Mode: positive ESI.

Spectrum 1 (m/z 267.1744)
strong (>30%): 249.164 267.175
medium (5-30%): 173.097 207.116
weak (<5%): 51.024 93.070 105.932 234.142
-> Composition C19H23O+; not identified further. tR 8.6 min.
Peaks: m/z 267.175 C19H23O+ precursor | m/z 249.164 C19H21+ | m/z 207.116 C16H15+ | m/z 173.097 C12H13O+ | m/z 93.070 C7H9+

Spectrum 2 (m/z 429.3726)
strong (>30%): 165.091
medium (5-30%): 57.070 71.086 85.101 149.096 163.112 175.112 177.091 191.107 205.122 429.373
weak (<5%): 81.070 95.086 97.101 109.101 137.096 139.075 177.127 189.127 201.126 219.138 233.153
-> Composition C29H49O2+; not identified further. Likely class: Prenol lipids. tR 9.7 min.
Peaks: m/z 429.373 C29H49O2+ precursor | m/z 219.138 C14H19O2+ | m/z 205.122 C13H17O2+ | m/z 191.107 C12H15O2+ | m/z 177.091 C11H13O2+ | m/z 175.112 C12H15O+ | m/z 165.091 C10H13O2+ | m/z 163.112 C11H15O+ | m/z 149.096 C10H13O+ | m/z 109.101 C8H13+ | m/z 95.086 C7H11+ | m/z 85.101 C6H13+ | m/z 71.086 C5H11+ | m/z 57.070 C4H9+
Ranked candidates: Cc1c(C)c2c(c(C)c1O)C=CC(C)(CCCC(C)CCCC(C)CCCC(C)C)O2 as [M+H]+: 0.12 | Tocopherylquinone, CC1=C(C)C(=O)C(CCC(C)(O)CCCC(C)CCCC(C)CCCC(C)C)=C(C)C1=O as [M+H-H2O]+: 0.09 | Cc1c(C)c2c(c(C)c1O)CCC(C)(CCCC(C)CCCC(C)CCCC(C)(C)O)O2 as [M+H-H2O]+: 0.04 | 13-hydroxy-alpha-tocopherol, Cc1c(C)c2c(c(C)c1O)CCC(C)(CCCC(C)CCCC(C)CCCC(C)CO)O2 as [M+H-H2O]+: 0.03 | other: 0.72

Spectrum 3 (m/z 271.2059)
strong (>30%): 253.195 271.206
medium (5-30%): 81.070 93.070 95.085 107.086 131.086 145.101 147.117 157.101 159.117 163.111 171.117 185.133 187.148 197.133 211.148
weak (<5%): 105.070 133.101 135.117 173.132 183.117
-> Composition C19H27O+; not identified further. Likely class: Steroids and steroid derivatives. tR 8.6 min.
Peaks: m/z 271.206 C19H27O+ precursor | m/z 253.195 C19H25+ | m/z 211.148 C16H19+ | m/z 197.133 C15H17+ | m/z 187.148 C14H19+ | m/z 185.133 C14H17+ | m/z 183.117 C14H15+ | m/z 173.132 C13H17+ | m/z 171.117 C13H15+ | m/z 163.111 C11H15O+ | m/z 159.117 C12H15+ | m/z 157.101 C12H13+ | m/z 145.101 C11H13+ | m/z 131.086 C10H11+ | m/z 107.086 C8H11+ | m/z 105.070 C8H9+ | m/z 95.085 C7H11+ | m/z 93.070 C7H9+ | m/z 81.070 C6H9+

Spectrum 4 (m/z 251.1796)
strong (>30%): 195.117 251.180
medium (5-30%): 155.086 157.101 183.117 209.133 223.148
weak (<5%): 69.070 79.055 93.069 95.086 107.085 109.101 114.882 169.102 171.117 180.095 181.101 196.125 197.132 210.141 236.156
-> Composition C19H23+; not identified further. tR 8.3 min.
Peaks: m/z 251.180 C19H23+ precursor | m/z 223.148 C17H19+ | m/z 209.133 C16H17+ | m/z 195.117 C15H15+ | m/z 183.117 C14H15+ | m/z 181.101 C14H13+ | m/z 169.102 C13H13+ | m/z 157.101 C12H13+ | m/z 155.086 C12H11+

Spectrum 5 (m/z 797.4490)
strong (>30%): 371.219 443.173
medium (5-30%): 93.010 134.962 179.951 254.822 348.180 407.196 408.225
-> No confident match or formula. tR 9.8 min.

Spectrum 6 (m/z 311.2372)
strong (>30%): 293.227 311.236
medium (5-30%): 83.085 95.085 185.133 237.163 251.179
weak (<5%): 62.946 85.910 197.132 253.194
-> Composition C22H31O+; not identified further. Likely class: Steroids and steroid derivatives. tR 8.9 min.
Peaks: m/z 311.236 C22H31O+ precursor | m/z 293.227 C22H29+ | m/z 251.179 C19H23+ | m/z 237.163 C18H21+ | m/z 197.132 C15H17+ | m/z 185.133 C14H17+ | m/z 95.085 C7H11+ | m/z 83.085 C6H11+

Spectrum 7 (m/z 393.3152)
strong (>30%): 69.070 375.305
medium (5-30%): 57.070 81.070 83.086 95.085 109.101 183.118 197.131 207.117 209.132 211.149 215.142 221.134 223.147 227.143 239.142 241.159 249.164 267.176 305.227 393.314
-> Composition C28H41O+; not identified further. tR 9.3 min.
Peaks: m/z 393.314 C28H41O+ precursor | m/z 375.305 C28H39+ | m/z 305.227 C23H29+ | m/z 249.164 C19H21+ | m/z 241.159 C17H21O+ | m/z 239.142 C17H19O+ | m/z 227.143 C16H19O+ | m/z 215.142 C15H19O+ | m/z 209.132 C16H17+ | m/z 207.117 C16H15+ | m/z 183.118 C14H15+ | m/z 109.101 C8H13+ | m/z 95.085 C7H11+ | m/z 83.086 C6H11+ | m/z 81.070 C6H9+ | m/z 69.070 C5H9+ | m/z 57.070 C4H9+

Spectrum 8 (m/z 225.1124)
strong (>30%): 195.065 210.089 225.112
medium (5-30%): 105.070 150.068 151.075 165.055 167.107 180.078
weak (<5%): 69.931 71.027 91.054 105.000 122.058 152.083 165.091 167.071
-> Composition C12H17O4+; not identified further. tR 8.5 min.
Peaks: m/z 225.112 C12H17O4+ precursor | m/z 210.089 C11H14O4+• | m/z 195.065 C10H11O4+ | m/z 180.078 C10H12O3+• | m/z 167.107 C10H15O2+ | m/z 165.055 C9H9O3+ | m/z 151.075 C9H11O2+ | m/z 105.070 C8H9+
Ranked candidates for C12H18O5 [M+H-H2O]+: COc1cc(C(C)O)c(OC)c(OC)c1OC (in silico): 0.10 | (2,3,4,5-tetramethoxy-6-methylphenyl)methanol, COc1c(C)c(CO)c(OC)c(OC)c1OC: 0.03 | COc1cc(CCO)c(OC)c(OC)c1OC (in silico): 0.03 | other: 0.84

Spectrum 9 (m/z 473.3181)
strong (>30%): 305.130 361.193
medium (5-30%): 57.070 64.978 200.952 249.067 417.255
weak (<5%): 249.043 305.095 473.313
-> C29H46O3P+; most likely C29H45O3P as [M+H]+. No structure assigned. Likely class: Benzene and substituted derivatives. tR 9.1 min.
Peaks: m/z 473.313 C29H46O3P+ precursor | m/z 417.255 C25H38O3P+ | m/z 361.193 C21H30O3P+ | m/z 305.130 C17H22O3P+ | m/z 249.067 C13H14O3P+ | m/z 57.070 C4H9+
Ranked candidates for C29H45O3P [M+H]+: CC(C)(C)c1ccc(OP(C)(=O)Oc2ccc(C(C)(C)C)cc2C(C)(C)C)c(C(C)(C)C)c1: 0.25 | bis(2,4-ditert-butylphenyl) methyl phosphite, COP(Oc1ccc(C(C)(C)C)cc1C(C)(C)C)Oc1ccc(C(C)(C)C)cc1C(C)(C)C: 0.14 | Cc1cc(C(C)(C)C)c(OP(O)Oc2ccc(C(C)(C)C)cc2C(C)(C)C)c(C(C)(C)C)c1: 0.11 | other: 0.50

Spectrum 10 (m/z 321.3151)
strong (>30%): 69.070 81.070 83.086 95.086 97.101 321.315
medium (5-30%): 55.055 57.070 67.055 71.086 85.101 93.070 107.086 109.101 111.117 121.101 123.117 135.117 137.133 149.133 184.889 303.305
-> Composition C22H41O+; not identified further. Likely class: Fatty Acyls. tR 9.1 min.
Peaks: m/z 321.315 C22H41O+ precursor | m/z 303.305 C22H39+ | m/z 149.133 C11H17+ | m/z 137.133 C10H17+ | m/z 123.117 C9H15+ | m/z 111.117 C8H15+ | m/z 109.101 C8H13+ | m/z 107.086 C8H11+ | m/z 97.101 C7H13+ | m/z 95.086 C7H11+ | m/z 93.070 C7H9+ | m/z 85.101 C6H13+ | m/z 83.086 C6H11+ | m/z 81.070 C6H9+ | m/z 71.086 C5H11+ | m/z 69.070 C5H9+ | m/z 67.055 C5H7+ | m/z 57.070 C4H9+ | m/z 55.055 C4H7+

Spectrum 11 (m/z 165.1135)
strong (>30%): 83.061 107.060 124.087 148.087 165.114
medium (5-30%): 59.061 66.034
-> Composition C8H13N4+; not identified further. tR 11.8 min.
Peaks: m/z 165.114 C8H13N4+ precursor | m/z 148.087 C8H10N3+ | m/z 124.087 C6H10N3+ | m/z 107.060 C6H7N2+ | m/z 83.061 C4H7N2+ | m/z 66.034 C4H4N+ | m/z 59.061 C2H7N2+

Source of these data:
Source given for the study: environmental samples
Mass spectrometer: Q Exactive
Sample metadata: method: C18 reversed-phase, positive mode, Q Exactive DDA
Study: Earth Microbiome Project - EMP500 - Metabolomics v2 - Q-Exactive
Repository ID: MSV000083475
